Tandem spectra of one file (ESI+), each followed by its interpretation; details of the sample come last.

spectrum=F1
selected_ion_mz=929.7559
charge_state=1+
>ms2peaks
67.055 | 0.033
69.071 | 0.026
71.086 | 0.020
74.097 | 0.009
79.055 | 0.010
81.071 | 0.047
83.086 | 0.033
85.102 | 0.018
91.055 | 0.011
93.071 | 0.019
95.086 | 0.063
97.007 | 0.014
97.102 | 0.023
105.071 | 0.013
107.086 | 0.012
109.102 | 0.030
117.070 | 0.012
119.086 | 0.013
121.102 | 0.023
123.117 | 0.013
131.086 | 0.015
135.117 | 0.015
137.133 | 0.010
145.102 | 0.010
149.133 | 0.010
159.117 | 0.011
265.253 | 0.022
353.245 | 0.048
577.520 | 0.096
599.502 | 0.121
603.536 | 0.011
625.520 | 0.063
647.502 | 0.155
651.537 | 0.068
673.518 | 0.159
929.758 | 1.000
Ion formula probably C59H102NaO6+. Retention 20.1 min. CE 27.5.
Fragment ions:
  929.758: C59H102NaO6+ precursor
  673.518: C43H70NaO4+
  647.502: C41H68NaO4+
  599.502: C37H68NaO4+
  353.245: C22H34NaO2+
  265.253: C18H33O+
  159.117: C12H15+
  149.133: C11H17+
  145.102: C11H13+
  137.133: C10H17+
  135.117: C10H15+
  131.086: C10H11+
  123.117: C9H15+
  121.102: C9H13+
  119.086: C9H11+
  117.070: C9H9+
  109.102: C8H13+
  107.086: C8H11+
  105.071: C8H9+
  97.102: C7H13+
  95.086: C7H11+
  93.071: C7H9+
  91.055: C7H7+
  85.102: C6H13+
  83.086: C6H11+
  81.071: C6H9+
  79.055: C6H7+
  71.086: C5H11+
  69.071: C5H9+
  67.055: C5H7+

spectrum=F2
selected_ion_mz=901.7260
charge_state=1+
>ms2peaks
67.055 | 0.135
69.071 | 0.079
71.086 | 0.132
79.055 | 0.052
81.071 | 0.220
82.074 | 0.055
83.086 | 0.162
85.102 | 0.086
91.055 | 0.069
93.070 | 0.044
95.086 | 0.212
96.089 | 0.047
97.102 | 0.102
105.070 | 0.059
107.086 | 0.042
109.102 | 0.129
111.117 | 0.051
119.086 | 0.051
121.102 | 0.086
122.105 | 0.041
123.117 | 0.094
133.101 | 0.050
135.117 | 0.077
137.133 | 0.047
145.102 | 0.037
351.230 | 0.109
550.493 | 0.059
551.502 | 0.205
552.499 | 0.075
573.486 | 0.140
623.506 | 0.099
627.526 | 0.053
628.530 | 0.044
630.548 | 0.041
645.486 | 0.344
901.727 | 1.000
Likely formula C57H98O6 ([M+Na]+, ion C57H98NaO6+). (p = 0.95). Retention 19.9 min. CE 27.5.
Fragment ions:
  901.727: C57H98NaO6+ precursor
  645.486: C41H66NaO4+
  573.486: C35H66NaO4+
  551.502: C33H68NaO4+
  351.230: C22H32NaO2+
  145.102: C11H13+
  137.133: C10H17+
  135.117: C10H15+
  133.101: C10H13+
  123.117: C9H15+
  121.102: C9H13+
  119.086: C9H11+
  111.117: C8H15+
  109.102: C8H13+
  107.086: C8H11+
  105.070: C8H9+
  97.102: C7H13+
  95.086: C7H11+
  93.070: C7H9+
  91.055: C7H7+
  85.102: C6H13+
  83.086: C6H11+
  81.071: C6H9+
  79.055: C6H7+
  71.086: C5H11+
  69.071: C5H9+
  67.055: C5H7+

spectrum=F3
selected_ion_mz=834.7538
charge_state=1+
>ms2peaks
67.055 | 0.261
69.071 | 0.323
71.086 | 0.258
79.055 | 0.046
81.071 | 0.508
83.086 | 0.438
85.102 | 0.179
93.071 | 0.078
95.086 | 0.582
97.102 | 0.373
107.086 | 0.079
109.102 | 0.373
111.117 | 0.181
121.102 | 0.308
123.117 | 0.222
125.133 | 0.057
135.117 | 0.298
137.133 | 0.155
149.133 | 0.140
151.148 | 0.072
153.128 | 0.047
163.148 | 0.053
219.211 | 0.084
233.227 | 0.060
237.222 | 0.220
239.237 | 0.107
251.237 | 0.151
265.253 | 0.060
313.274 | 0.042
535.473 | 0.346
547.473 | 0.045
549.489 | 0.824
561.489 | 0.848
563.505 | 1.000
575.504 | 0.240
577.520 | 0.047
triacylglycerol; TG 49:2; C52H96O6; [M+NH4]+. Only the total of carbons and double bonds is known. Retention 19.8 min. CE 27.5.
Fragment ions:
  577.520: C37H69O4+
  575.504: C37H67O4+
  563.505: C36H67O4+
  561.489: C36H65O4+
  549.489: C35H65O4+
  547.473: C35H63O4+
  535.473: C34H63O4+
  313.274: C19H37O3+
  265.253: C18H33O+
  251.237: C17H31O+
  239.237: C16H31O+
  237.222: C16H29O+
  233.227: C17H29+
  219.211: C16H27+
  163.148: C12H19+
  153.128: C10H17O+
  151.148: C11H19+
  149.133: C11H17+
  137.133: C10H17+
  135.117: C10H15+
  125.133: C9H17+
  123.117: C9H15+
  121.102: C9H13+
  111.117: C8H15+
  109.102: C8H13+
  107.086: C8H11+
  97.102: C7H13+
  95.086: C7H11+
  93.071: C7H9+
  85.102: C6H13+
  83.086: C6H11+
  81.071: C6H9+
  79.055: C6H7+
  71.086: C5H11+
  69.071: C5H9+
  67.055: C5H7+

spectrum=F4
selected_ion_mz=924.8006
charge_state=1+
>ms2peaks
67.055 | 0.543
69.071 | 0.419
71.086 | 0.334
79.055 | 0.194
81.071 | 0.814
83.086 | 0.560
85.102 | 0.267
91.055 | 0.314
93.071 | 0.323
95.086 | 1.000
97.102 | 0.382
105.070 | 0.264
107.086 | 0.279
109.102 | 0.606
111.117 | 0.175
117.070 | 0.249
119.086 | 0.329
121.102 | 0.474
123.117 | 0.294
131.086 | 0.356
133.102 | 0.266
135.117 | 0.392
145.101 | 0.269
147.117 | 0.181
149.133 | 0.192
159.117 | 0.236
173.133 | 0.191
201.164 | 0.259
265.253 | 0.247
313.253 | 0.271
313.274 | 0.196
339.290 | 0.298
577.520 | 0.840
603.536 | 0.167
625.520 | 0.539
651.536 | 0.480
Level 3: TG 56:6 | C59H102O6 | [M+NH4]+. Retention 20.1 min. CE 27.5.
Fragment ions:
  651.536: C43H71O4+
  625.520: C41H69O4+
  603.536: C39H71O4+
  577.520: C37H69O4+
  339.290: C21H39O3+
  313.274: C19H37O3+
  313.253: C22H33O+
  265.253: C18H33O+
  201.164: C15H21+
  173.133: C13H17+
  159.117: C12H15+
  149.133: C11H17+
  147.117: C11H15+
  145.101: C11H13+
  135.117: C10H15+
  133.102: C10H13+
  131.086: C10H11+
  123.117: C9H15+
  121.102: C9H13+
  119.086: C9H11+
  117.070: C9H9+
  111.117: C8H15+
  109.102: C8H13+
  107.086: C8H11+
  105.070: C8H9+
  97.102: C7H13+
  95.086: C7H11+
  93.071: C7H9+
  91.055: C7H7+
  85.102: C6H13+
  83.086: C6H11+
  81.071: C6H9+
  79.055: C6H7+
  71.086: C5H11+
  69.071: C5H9+
  67.055: C5H7+

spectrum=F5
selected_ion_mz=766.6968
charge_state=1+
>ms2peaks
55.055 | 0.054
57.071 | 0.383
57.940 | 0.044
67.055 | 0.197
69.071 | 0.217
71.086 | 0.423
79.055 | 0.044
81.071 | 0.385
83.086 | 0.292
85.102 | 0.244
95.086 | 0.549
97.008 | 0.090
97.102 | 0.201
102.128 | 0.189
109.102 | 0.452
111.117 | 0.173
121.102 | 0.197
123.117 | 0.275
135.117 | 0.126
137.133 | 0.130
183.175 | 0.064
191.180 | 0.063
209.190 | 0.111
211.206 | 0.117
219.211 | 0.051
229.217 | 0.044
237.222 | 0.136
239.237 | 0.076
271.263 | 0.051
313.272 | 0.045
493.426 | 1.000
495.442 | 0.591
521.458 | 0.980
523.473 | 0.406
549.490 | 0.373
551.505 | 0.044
Composition C47H92NO6+; not identified further. Class: Glycerolipids. (p = 1.00). Retention 19.6 min. CE 27.5.
Fragment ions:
  551.505: C35H67O4+
  549.490: C35H65O4+
  523.473: C33H63O4+
  521.458: C33H61O4+
  495.442: C31H59O4+
  493.426: C31H57O4+
  239.237: C16H31O+
  237.222: C16H29O+
  229.217: C14H29O2+
  219.211: C16H27+
  211.206: C14H27O+
  209.190: C14H25O+
  191.180: C14H23+
  183.175: C12H23O+
  137.133: C10H17+
  135.117: C10H15+
  123.117: C9H15+
  121.102: C9H13+
  111.117: C8H15+
  109.102: C8H13+
  97.102: C7H13+
  95.086: C7H11+
  85.102: C6H13+
  83.086: C6H11+
  81.071: C6H9+
  79.055: C6H7+
  71.086: C5H11+
  69.071: C5H9+
  67.055: C5H7+
  57.071: C4H9+
  55.055: C4H7+

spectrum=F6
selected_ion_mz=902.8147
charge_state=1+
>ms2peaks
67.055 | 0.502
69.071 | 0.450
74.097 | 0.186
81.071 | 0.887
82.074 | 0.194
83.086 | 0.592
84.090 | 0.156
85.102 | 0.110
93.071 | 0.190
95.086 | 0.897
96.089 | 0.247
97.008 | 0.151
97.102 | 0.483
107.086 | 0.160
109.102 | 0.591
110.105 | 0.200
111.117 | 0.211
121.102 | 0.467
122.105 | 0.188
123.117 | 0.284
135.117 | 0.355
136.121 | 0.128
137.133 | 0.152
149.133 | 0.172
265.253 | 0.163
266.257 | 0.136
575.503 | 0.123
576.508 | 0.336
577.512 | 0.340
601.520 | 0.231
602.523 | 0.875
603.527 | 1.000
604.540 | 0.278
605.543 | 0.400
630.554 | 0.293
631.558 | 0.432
Composition C57H108NO6+; not identified further. Class: Glycerolipids. (p = 1.00). Retention 20.1 min. CE 27.5.
Fragment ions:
  631.558: C40H73NO4+•
  605.543: C38H71NO4+•
  603.527: C38H69NO4+•
  601.520: C39H69O4+
  577.512: C36H67NO4+•
  265.253: C18H33O+
  149.133: C11H17+
  137.133: C10H17+
  135.117: C10H15+
  123.117: C9H15+
  121.102: C9H13+
  111.117: C8H15+
  109.102: C8H13+
  107.086: C8H11+
  97.102: C7H13+
  95.086: C7H11+
  93.071: C7H9+
  85.102: C6H13+
  83.086: C6H11+
  81.071: C6H9+
  69.071: C5H9+
  67.055: C5H7+

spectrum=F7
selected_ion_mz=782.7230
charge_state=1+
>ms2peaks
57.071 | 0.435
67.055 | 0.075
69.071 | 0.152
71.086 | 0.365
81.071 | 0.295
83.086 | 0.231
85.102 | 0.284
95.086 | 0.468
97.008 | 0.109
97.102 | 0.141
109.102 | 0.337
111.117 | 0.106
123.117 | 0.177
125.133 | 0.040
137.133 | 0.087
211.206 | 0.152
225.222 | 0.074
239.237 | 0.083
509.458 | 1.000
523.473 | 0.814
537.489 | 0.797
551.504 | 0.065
Level 3: TG 45:0 | C48H92O6 | [M+NH4]+. Retention 20.1 min. CE 27.5.
Fragment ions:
  551.504: C35H67O4+
  537.489: C34H65O4+
  523.473: C33H63O4+
  509.458: C32H61O4+
  239.237: C16H31O+
  225.222: C15H29O+
  211.206: C14H27O+
  137.133: C10H17+
  125.133: C9H17+
  123.117: C9H15+
  111.117: C8H15+
  109.102: C8H13+
  97.102: C7H13+
  95.086: C7H11+
  85.102: C6H13+
  83.086: C6H11+
  81.071: C6H9+
  71.086: C5H11+
  69.071: C5H9+
  67.055: C5H7+
  57.071: C4H9+

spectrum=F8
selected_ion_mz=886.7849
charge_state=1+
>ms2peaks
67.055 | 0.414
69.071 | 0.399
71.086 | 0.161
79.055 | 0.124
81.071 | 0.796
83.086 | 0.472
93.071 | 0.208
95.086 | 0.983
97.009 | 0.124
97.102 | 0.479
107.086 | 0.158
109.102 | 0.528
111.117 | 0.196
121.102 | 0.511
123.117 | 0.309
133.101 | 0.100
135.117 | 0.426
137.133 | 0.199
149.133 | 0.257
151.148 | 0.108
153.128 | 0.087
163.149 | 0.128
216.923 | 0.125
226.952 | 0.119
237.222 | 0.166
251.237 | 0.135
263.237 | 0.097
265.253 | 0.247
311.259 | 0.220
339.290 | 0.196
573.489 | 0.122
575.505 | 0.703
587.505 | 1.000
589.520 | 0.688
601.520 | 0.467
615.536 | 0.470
Lipid: TG 53:4 (C56H100O6, [M+NH4]+). Retention 19.9 min. CE 27.5.
Fragment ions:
  615.536: C40H71O4+
  601.520: C39H69O4+
  589.520: C38H69O4+
  587.505: C38H67O4+
  575.505: C37H67O4+
  573.489: C37H65O4+
  339.290: C21H39O3+
  311.259: C19H35O3+
  265.253: C18H33O+
  263.237: C18H31O+
  251.237: C17H31O+
  237.222: C16H29O+
  163.149: C12H19+
  153.128: C10H17O+
  151.148: C11H19+
  149.133: C11H17+
  137.133: C10H17+
  135.117: C10H15+
  133.101: C10H13+
  123.117: C9H15+
  121.102: C9H13+
  111.117: C8H15+
  109.102: C8H13+
  107.086: C8H11+
  97.102: C7H13+
  95.086: C7H11+
  93.071: C7H9+
  83.086: C6H11+
  81.071: C6H9+
  79.055: C6H7+
  71.086: C5H11+
  69.071: C5H9+
  67.055: C5H7+

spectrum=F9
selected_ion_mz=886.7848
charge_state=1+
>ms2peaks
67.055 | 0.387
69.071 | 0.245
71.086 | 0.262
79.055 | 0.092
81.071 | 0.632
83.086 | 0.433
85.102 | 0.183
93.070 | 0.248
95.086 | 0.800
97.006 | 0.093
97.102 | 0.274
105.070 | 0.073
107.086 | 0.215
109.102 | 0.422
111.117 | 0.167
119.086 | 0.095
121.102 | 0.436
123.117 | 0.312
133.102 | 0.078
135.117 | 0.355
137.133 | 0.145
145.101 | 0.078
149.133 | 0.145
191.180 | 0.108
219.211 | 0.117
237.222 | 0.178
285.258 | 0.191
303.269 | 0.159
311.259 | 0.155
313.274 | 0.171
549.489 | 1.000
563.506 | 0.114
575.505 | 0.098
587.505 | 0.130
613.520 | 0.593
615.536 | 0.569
triacylglycerol; TG 53:4; C56H100O6; [M+NH4]+. Retention 20.2 min. CE 27.5.
Fragment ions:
  615.536: C40H71O4+
  613.520: C40H69O4+
  587.505: C38H67O4+
  575.505: C37H67O4+
  563.506: C36H67O4+
  549.489: C35H65O4+
  313.274: C19H37O3+
  311.259: C19H35O3+
  303.269: C21H35O+
  285.258: C21H33+
  237.222: C16H29O+
  219.211: C16H27+
  191.180: C14H23+
  149.133: C11H17+
  145.101: C11H13+
  137.133: C10H17+
  135.117: C10H15+
  133.102: C10H13+
  123.117: C9H15+
  121.102: C9H13+
  119.086: C9H11+
  111.117: C8H15+
  109.102: C8H13+
  107.086: C8H11+
  105.070: C8H9+
  97.102: C7H13+
  95.086: C7H11+
  93.070: C7H9+
  85.102: C6H13+
  83.086: C6H11+
  81.071: C6H9+
  79.055: C6H7+
  71.086: C5H11+
  69.071: C5H9+
  67.055: C5H7+

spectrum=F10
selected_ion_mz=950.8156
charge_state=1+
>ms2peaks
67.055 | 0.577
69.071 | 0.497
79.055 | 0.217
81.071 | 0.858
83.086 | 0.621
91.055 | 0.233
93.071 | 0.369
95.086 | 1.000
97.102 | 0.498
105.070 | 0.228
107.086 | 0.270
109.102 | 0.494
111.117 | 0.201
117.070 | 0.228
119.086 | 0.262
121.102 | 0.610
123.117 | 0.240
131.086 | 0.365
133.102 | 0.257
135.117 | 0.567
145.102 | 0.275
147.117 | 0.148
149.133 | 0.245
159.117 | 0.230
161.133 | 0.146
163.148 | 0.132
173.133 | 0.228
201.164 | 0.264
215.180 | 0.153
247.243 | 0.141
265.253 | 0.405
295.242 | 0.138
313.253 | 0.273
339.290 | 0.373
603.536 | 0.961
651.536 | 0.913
[M+NH4]+ of TG 58:7, C61H104O6 (rule-based lipid annotation). Retention 19.9 min. CE 27.5.
Fragment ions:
  651.536: C43H71O4+
  603.536: C39H71O4+
  339.290: C21H39O3+
  313.253: C22H33O+
  265.253: C18H33O+
  247.243: C18H31+
  215.180: C16H23+
  201.164: C15H21+
  173.133: C13H17+
  163.148: C12H19+
  161.133: C12H17+
  159.117: C12H15+
  149.133: C11H17+
  147.117: C11H15+
  145.102: C11H13+
  135.117: C10H15+
  133.102: C10H13+
  131.086: C10H11+
  123.117: C9H15+
  121.102: C9H13+
  119.086: C9H11+
  117.070: C9H9+
  111.117: C8H15+
  109.102: C8H13+
  107.086: C8H11+
  105.070: C8H9+
  97.102: C7H13+
  95.086: C7H11+
  93.071: C7H9+
  91.055: C7H7+
  83.086: C6H11+
  81.071: C6H9+
  79.055: C6H7+
  69.071: C5H9+
  67.055: C5H7+

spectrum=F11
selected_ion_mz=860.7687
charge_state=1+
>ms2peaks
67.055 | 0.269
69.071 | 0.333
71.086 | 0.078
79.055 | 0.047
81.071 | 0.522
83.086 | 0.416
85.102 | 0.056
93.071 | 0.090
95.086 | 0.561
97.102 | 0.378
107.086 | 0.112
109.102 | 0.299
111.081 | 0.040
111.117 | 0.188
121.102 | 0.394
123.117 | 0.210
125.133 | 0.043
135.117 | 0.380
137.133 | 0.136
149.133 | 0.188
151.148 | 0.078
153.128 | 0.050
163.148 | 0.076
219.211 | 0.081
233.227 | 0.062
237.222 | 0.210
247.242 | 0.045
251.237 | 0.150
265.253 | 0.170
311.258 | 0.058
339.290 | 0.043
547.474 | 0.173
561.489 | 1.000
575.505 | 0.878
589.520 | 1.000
Lipid: TG 51:3 (C54H98O6, [M+NH4]+). Retention 19.6 min. CE 27.5.
Fragment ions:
  589.520: C38H69O4+
  575.505: C37H67O4+
  561.489: C36H65O4+
  547.474: C35H63O4+
  339.290: C21H39O3+
  311.258: C19H35O3+
  265.253: C18H33O+
  251.237: C17H31O+
  247.242: C18H31+
  237.222: C16H29O+
  233.227: C17H29+
  219.211: C16H27+
  163.148: C12H19+
  153.128: C10H17O+
  151.148: C11H19+
  149.133: C11H17+
  137.133: C10H17+
  135.117: C10H15+
  125.133: C9H17+
  123.117: C9H15+
  121.102: C9H13+
  111.117: C8H15+
  111.081: C7H11O+
  109.102: C8H13+
  107.086: C8H11+
  97.102: C7H13+
  95.086: C7H11+
  93.071: C7H9+
  85.102: C6H13+
  83.086: C6H11+
  81.071: C6H9+
  79.055: C6H7+
  71.086: C5H11+
  69.071: C5H9+
  67.055: C5H7+

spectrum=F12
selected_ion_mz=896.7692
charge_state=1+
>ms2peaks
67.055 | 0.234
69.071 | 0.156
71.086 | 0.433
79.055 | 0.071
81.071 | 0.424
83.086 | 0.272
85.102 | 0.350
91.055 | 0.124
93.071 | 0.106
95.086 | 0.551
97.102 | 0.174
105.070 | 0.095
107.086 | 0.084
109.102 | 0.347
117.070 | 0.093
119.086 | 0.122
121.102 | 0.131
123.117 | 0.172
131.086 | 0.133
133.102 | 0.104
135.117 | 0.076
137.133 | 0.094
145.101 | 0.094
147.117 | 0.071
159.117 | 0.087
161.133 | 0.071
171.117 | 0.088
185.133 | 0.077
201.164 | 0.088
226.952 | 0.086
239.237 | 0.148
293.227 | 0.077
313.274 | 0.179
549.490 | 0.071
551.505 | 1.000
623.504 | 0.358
Likely formula C57H98O6 ([M+NH4]+, ion C57H102NO6+). Class: Glycerolipids. (p = 0.99). Retention 19.9 min. CE 27.5.
Fragment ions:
  623.504: C41H67O4+
  551.505: C35H67O4+
  549.490: C35H65O4+
  313.274: C19H37O3+
  293.227: C22H29+
  239.237: C16H31O+
  201.164: C15H21+
  185.133: C14H17+
  171.117: C13H15+
  161.133: C12H17+
  159.117: C12H15+
  147.117: C11H15+
  145.101: C11H13+
  137.133: C10H17+
  135.117: C10H15+
  133.102: C10H13+
  131.086: C10H11+
  123.117: C9H15+
  121.102: C9H13+
  119.086: C9H11+
  117.070: C9H9+
  109.102: C8H13+
  107.086: C8H11+
  105.070: C8H9+
  97.102: C7H13+
  95.086: C7H11+
  93.071: C7H9+
  91.055: C7H7+
  85.102: C6H13+
  83.086: C6H11+
  81.071: C6H9+
  79.055: C6H7+
  71.086: C5H11+
  69.071: C5H9+
  67.055: C5H7+

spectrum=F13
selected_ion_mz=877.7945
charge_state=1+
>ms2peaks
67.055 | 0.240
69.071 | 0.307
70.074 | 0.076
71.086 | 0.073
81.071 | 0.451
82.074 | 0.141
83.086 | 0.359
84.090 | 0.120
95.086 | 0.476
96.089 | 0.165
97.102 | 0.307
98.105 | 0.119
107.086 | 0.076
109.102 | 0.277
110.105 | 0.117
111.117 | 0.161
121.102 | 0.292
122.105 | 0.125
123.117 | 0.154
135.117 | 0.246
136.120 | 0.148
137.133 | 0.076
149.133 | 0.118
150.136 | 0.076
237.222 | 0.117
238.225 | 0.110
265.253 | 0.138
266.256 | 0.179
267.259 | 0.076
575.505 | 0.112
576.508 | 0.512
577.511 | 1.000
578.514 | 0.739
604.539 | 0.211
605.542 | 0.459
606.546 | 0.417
Composition C54H105N2O6+; not identified further. Another ion of the same compound would help confirm this. (p = 0.92). Retention 20.1 min. CE 27.5.
Fragment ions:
  606.546: C38H72NO4+
  605.542: C38H71NO4+•
  577.511: C36H67NO4+•
  575.505: C37H67O4+
  265.253: C18H33O+
  237.222: C16H29O+
  149.133: C11H17+
  137.133: C10H17+
  135.117: C10H15+
  123.117: C9H15+
  121.102: C9H13+
  111.117: C8H15+
  109.102: C8H13+
  107.086: C8H11+
  97.102: C7H13+
  95.086: C7H11+
  83.086: C6H11+
  81.071: C6H9+
  71.086: C5H11+
  69.071: C5H9+
  67.055: C5H7+

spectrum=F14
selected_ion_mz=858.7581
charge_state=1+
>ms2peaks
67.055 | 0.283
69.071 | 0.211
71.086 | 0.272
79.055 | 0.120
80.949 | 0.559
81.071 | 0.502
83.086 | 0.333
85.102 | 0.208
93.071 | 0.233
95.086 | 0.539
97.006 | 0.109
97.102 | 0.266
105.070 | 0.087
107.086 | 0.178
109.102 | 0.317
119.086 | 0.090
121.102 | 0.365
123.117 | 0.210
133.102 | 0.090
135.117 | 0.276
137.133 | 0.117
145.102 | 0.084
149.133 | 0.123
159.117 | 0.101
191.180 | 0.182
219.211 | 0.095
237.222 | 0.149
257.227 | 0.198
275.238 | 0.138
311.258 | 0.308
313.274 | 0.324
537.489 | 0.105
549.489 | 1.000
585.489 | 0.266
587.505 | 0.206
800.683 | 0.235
Composition C54H100NO6+; not identified further. Class: Glycerolipids. (p = 0.98). Retention 19.5 min. CE 27.5.
Fragment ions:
  800.683: C50H90NO6+
  587.505: C38H67O4+
  585.489: C38H65O4+
  549.489: C35H65O4+
  537.489: C34H65O4+
  313.274: C19H37O3+
  311.258: C19H35O3+
  275.238: C19H31O+
  257.227: C19H29+
  237.222: C16H29O+
  219.211: C16H27+
  191.180: C14H23+
  159.117: C12H15+
  149.133: C11H17+
  145.102: C11H13+
  137.133: C10H17+
  135.117: C10H15+
  133.102: C10H13+
  123.117: C9H15+
  121.102: C9H13+
  119.086: C9H11+
  109.102: C8H13+
  107.086: C8H11+
  105.070: C8H9+
  97.102: C7H13+
  95.086: C7H11+
  93.071: C7H9+
  85.102: C6H13+
  83.086: C6H11+
  81.071: C6H9+
  79.055: C6H7+
  71.086: C5H11+
  69.071: C5H9+
  67.055: C5H7+

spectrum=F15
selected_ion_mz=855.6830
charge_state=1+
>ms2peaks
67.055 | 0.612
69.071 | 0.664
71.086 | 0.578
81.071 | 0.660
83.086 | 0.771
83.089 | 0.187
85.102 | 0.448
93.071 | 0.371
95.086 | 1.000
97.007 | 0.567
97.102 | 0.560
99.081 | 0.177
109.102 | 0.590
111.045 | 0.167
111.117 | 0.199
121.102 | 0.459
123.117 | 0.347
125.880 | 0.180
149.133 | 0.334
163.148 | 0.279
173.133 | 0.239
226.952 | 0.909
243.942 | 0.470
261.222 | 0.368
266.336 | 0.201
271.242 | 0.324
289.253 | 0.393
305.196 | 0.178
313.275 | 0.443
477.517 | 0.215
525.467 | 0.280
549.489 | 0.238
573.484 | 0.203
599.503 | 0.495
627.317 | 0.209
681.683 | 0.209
Ion formula probably C52H96KO6+. Retention 19.8 min. CE 27.5.
Fragment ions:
  549.489: C35H65O4+
  313.275: C19H37O3+
  305.196: C15H29O6+
  289.253: C20H33O+
  261.222: C18H29O+
  173.133: C13H17+
  163.148: C12H19+
  149.133: C11H17+
  123.117: C9H15+
  121.102: C9H13+
  111.117: C8H15+
  111.045: C6H7O2+
  109.102: C8H13+
  99.081: C6H11O+
  97.102: C7H13+
  95.086: C7H11+
  93.071: C7H9+
  85.102: C6H13+
  83.086: C6H11+
  81.071: C6H9+
  71.086: C5H11+
  69.071: C5H9+
  67.055: C5H7+

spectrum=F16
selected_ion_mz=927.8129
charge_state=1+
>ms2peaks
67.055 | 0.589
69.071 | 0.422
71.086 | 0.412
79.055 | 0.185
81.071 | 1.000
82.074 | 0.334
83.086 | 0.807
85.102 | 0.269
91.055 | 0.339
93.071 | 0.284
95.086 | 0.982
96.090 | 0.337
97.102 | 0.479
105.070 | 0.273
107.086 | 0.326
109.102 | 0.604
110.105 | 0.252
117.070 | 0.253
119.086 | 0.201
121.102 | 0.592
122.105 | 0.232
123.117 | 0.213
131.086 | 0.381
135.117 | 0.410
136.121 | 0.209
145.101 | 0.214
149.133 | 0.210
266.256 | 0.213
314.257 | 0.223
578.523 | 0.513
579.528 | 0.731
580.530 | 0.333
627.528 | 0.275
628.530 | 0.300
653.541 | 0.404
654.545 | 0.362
Composition C58H107N2O6+; not identified further. Another ion of the same compound would help confirm this. (p = 0.98). Retention 20.1 min. CE 27.5.
Fragment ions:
  653.541: C42H71NO4+•
  628.530: C40H70NO4+
  579.528: C39H67N2O+
  149.133: C11H17+
  145.101: C11H13+
  135.117: C10H15+
  131.086: C10H11+
  123.117: C9H15+
  121.102: C9H13+
  119.086: C9H11+
  117.070: C9H9+
  109.102: C8H13+
  107.086: C8H11+
  105.070: C8H9+
  97.102: C7H13+
  95.086: C7H11+
  93.071: C7H9+
  91.055: C7H7+
  85.102: C6H13+
  83.086: C6H11+
  81.071: C6H9+
  79.055: C6H7+
  71.086: C5H11+
  69.071: C5H9+
  67.055: C5H7+

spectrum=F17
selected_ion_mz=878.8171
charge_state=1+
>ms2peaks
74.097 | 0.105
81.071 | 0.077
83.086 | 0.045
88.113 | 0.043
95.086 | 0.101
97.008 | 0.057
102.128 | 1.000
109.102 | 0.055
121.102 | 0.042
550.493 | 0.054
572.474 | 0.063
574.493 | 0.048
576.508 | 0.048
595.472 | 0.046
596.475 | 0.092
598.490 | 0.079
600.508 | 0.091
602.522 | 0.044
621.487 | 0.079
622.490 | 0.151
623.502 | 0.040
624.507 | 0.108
Composition C55H108NO6+; not identified further. Class: Glycerolipids. (p = 0.95). Retention 19.7 min. CE 27.5.
Fragment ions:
  121.102: C9H13+
  109.102: C8H13+
  95.086: C7H11+
  83.086: C6H11+
  81.071: C6H9+

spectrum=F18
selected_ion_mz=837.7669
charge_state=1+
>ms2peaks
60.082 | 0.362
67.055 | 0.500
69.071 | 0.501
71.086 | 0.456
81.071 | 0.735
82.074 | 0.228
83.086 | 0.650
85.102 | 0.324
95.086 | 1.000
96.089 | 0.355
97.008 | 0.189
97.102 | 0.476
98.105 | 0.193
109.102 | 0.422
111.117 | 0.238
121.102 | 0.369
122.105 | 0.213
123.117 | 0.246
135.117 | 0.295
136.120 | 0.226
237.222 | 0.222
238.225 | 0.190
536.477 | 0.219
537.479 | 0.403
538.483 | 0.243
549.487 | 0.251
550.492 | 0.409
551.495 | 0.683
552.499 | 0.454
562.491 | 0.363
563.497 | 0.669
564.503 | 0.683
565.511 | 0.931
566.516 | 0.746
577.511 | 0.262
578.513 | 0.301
Composition C51H101N2O6+; not identified further. Another ion of the same compound would help confirm this. (p = 0.98). Retention 19.8 min. CE 27.5.
Fragment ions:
  577.511: C36H67NO4+•
  566.516: C35H68NO4+
  564.503: C35H66NO4+
  549.487: C30H65N2O6+
  538.483: C33H64NO4+
  237.222: C16H29O+
  135.117: C10H15+
  123.117: C9H15+
  121.102: C9H13+
  111.117: C8H15+
  109.102: C8H13+
  97.102: C7H13+
  95.086: C7H11+
  85.102: C6H13+
  83.086: C6H11+
  81.071: C6H9+
  71.086: C5H11+
  69.071: C5H9+
  67.055: C5H7+
  60.082: C3H10N+

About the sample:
Organism: Homo sapiens
MS platform: Thermo Q Exactive Orbitrap
Extract: hexane phase
Treatment: adipogenic differentiation cocktail
Method: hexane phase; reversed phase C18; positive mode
Time: day 12
Material: Adipocyte spheroids
Strain: TERT-hWA
Dataset: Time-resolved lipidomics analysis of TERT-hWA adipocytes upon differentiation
